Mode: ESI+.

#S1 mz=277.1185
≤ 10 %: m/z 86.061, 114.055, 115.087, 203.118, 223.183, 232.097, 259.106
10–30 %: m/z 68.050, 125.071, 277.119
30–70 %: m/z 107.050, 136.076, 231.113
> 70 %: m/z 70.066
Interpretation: Likely formula C14H16N2O4 ([M+H]+, ion C14H17N2O4+). Confidence 0.85. Eluted at 46 s.
Peaks: m/z 277.119 precursor | m/z 232.097 C13H14NO3+ | m/z 231.113 C13H15N2O2+ | m/z 203.118 C12H15N2O+ | m/z 136.076 C8H10NO+ | m/z 125.071 C6H9N2O+ | m/z 115.087 C5H11N2O+ | m/z 114.055 C5H8NO2+ | m/z 107.050 C7H7O+ | m/z 86.061 C4H8NO+ | m/z 70.066 C4H8N+ | m/z 68.050 C4H6N+

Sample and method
Organism: Bacillus subtilis
Study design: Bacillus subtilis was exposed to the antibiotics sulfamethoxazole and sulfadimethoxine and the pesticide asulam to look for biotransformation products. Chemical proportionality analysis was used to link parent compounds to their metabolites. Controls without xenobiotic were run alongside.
Run details: treatment: asulam
Study: ChemProp2-Xenobiotic Metabolism
